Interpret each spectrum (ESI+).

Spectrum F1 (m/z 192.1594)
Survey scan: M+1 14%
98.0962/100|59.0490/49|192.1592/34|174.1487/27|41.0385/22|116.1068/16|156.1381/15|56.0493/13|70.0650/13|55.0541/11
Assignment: [M+H]+, C9H21NO3, CC(O)CN(CC(C)O)CC(C)O, Triisopropanolamine [level 2]. Eluted at 195 s. CE 35.
Peak assignments: 41.0385: C3H5+; 55.0541: C4H7+; 56.0493: C3H6N+; 59.0490: C3H7O+; 70.0650: C4H8N+; 98.0962: C6H12N+ (loss of C3H10O3); 116.1068: C6H14NO+ (loss of C3H8O2); 156.1381: C9H18NO+ (loss of 2 H2O); 174.1487: C9H20NO2+ (loss of H2O); 192.1592: C9H22NO3+ precursor

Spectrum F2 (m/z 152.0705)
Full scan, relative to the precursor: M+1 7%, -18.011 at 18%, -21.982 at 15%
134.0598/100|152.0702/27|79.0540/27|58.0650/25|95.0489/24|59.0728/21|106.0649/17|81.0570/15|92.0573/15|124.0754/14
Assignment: Composition C8H10NO2+; not identified further. Estimated probability 1.00. Eluted at 163 s. CE 35.
Peak assignments: 79.0540: C6H7+ (loss of C2H3NO2); 95.0489: C6H7O+ (loss of C2H3NO); 106.0649: C7H8N+ (loss of CH2O2); 124.0754: C7H10NO+ (loss of CO); 134.0598: C8H8NO+ (loss of H2O); 152.0702: C8H10NO2+ precursor

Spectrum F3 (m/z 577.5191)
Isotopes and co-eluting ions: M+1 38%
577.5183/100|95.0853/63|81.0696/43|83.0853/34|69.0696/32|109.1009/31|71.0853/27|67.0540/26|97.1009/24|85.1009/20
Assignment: Best ion formula, uncertain: C37H69O4+. Eluted at 181 s. CE 35.
Peak assignments: 67.0540: C5H7+; 69.0696: C5H9+; 71.0853: C5H11+; 81.0696: C6H9+; 83.0853: C6H11+; 85.1009: C6H13+; 95.0853: C7H11+; 97.1009: C7H13+; 109.1009: C8H13+; 577.5183: C37H69O4+ precursor

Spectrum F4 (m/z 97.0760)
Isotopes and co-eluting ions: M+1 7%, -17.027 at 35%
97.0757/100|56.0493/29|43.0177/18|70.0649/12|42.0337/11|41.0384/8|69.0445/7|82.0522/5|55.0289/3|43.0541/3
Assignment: Composition C5H9N2+; not identified further. Estimated probability 1.00. Eluted at 184 s. CE 35.
Peak assignments: 41.0384: C3H5+ (loss of C2H4N2); 42.0337: C2H4N+ (loss of C3H5N); 43.0541: C3H7+ (loss of C2H2N2); 55.0289: C2H3N2+ (loss of C3H6); 56.0493: C3H6N+ (loss of C2H3N); 69.0445: C3H5N2+ (loss of C2H4); 70.0649: C4H8N+ (loss of HCN); 97.0757: C5H9N2+ precursor

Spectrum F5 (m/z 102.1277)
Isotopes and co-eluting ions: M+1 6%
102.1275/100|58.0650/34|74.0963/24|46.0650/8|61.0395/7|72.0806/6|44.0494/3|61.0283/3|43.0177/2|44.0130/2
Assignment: Composition C6H16N+; not identified further. Estimated probability 0.98. Eluted at 177 s. CE 35.
Peak assignments: 44.0494: C2H6N+ (loss of C4H10); 46.0650: C2H8N+ (loss of C4H8); 58.0650: C3H8N+ (loss of C3H8); 72.0806: C4H10N+ (loss of C2H6); 74.0963: C4H12N+ (loss of C2H4); 102.1275: C6H16N+ precursor

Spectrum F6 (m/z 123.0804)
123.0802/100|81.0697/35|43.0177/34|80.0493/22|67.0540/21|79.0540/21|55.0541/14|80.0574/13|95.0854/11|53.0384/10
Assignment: Composition C8H11O+; not identified further. Estimated probability 1.00. Eluted at 177 s. CE 35.
Peak assignments: 43.0177: C2H3O+ (loss of C6H8); 53.0384: C4H5+ (loss of C4H6O); 55.0541: C4H7+ (loss of C4H4O); 67.0540: C5H7+ (loss of C3H4O); 79.0540: C6H7+ (loss of C2H4O); 81.0697: C6H9+ (loss of C2H2O); 95.0854: C7H11+ (loss of CO); 123.0802: C8H11O+ precursor

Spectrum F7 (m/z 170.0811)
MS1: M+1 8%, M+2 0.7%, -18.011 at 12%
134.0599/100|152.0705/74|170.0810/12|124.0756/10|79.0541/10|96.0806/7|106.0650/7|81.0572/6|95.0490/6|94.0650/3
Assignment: [M+H]+ of pyridoxine (C8H11NO3); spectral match. Cc1ncc(CO)c(CO)c1O. Eluted at 163 s. CE 35.
Peak assignments: 79.0541: C6H7+ (loss of C2H5NO3); 94.0650: C6H8N+ (loss of C2H4O3); 96.0806: C6H10N+ (loss of C2H2O3); 106.0650: C7H8N+ (loss of CH2O2 + H2O); 124.0756: C7H10NO+ (loss of CH2O2); 134.0599: C8H8NO+ (loss of 2 H2O); 152.0705: C8H10NO2+ (loss of H2O); 170.0810: C8H12NO3+ precursor

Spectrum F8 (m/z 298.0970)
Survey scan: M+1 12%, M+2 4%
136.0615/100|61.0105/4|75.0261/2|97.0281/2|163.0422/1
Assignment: [M+H]+, C11H15N5O3S, n1(C2OC(CSC)C(O)C2O)cnc2c(N)ncnc21, 5'-methylthioadenosine [level 2]. Eluted at 160 s. CE 35.
Peak assignments: 61.0105: C2H5S+; 75.0261: C3H7S+; 97.0281: C5H5O2+; 136.0615: C5H6N5+ protonated adenine; 163.0422: C6H11O3S+

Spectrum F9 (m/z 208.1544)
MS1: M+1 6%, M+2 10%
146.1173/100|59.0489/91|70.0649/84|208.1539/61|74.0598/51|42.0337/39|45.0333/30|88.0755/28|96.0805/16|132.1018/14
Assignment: Composition C9H22NO4+; not identified further. Estimated probability 1.00. Eluted at 166 s. CE 35.
Chance of each structure for C9H22NO4 [M]+: tris(2-hydroxyethyl)-(2-hydroxypropyl)azanium, CC(O)C[N+](CCO)(CCO)CCO: 0.19; something else: 0.81
Peak assignments: 42.0337: C2H4N+; 45.0333: C2H5O+; 59.0489: C3H7O+; 70.0649: C4H8N+; 74.0598: C3H8NO+; 88.0755: C4H10NO+; 96.0805: C6H10N+; 132.1018: C6H14NO2+ (loss of C3H8O2); 146.1173: C7H16NO2+ (loss of C2H6O2); 208.1539: C9H22NO4+ precursor

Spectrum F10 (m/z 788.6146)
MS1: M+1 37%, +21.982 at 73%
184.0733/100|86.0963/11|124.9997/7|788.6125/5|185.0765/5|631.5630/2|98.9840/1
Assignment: Fragments are those of a phosphatidylcholine. Mass fits PC 36:1, C44H86NO8P, as [M+H]+. Only the total of carbons and double bonds is known. Eluted at 183 s. CE 35.
Peak assignments: 86.0963: C5H12N+; 124.9997: C2H6O4P+; 184.0733: C5H15NO4P+; 788.6125: C44H87NO8P+ precursor

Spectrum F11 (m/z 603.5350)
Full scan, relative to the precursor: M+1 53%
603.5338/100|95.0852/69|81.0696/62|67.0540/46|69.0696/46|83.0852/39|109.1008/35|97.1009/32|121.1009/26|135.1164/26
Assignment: Ion C39H71O4+, likely [M+H-H2O]+ of C39H72O5; structure open. Likely class: Glycerolipids. Estimated probability 0.94. Eluted at 171 s. CE 35.
Peak assignments: 67.0540: C5H7+; 69.0696: C5H9+; 81.0696: C6H9+; 83.0852: C6H11+; 95.0852: C7H11+; 97.1009: C7H13+; 109.1008: C8H13+; 121.1009: C9H13+; 135.1164: C10H15+; 603.5338: C39H71O4+ precursor

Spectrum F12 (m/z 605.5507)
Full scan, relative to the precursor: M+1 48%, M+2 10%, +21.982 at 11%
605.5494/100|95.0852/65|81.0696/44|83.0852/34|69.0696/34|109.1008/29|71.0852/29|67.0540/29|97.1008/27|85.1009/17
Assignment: Composition C39H73O4+; not identified further. Likely class: Glycerolipids. Estimated probability 1.00. Eluted at 171 s. CE 35.
Peak assignments: 67.0540: C5H7+; 69.0696: C5H9+; 71.0852: C5H11+; 81.0696: C6H9+; 83.0852: C6H11+; 85.1009: C6H13+; 95.0852: C7H11+; 97.1008: C7H13+; 109.1008: C8H13+; 605.5494: C39H73O4+ precursor

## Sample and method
Source: Homo sapiens
Instrument: Thermo Orbitrap Fusion Lumos Tribrid
Study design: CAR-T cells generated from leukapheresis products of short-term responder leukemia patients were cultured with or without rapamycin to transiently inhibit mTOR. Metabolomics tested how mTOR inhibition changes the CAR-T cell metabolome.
Run details: material: CAR-T cells; health: leukemia, short-term responder to CD19 CAR T therapy; method: HILIC positive mode; treatment: untreated control
Study: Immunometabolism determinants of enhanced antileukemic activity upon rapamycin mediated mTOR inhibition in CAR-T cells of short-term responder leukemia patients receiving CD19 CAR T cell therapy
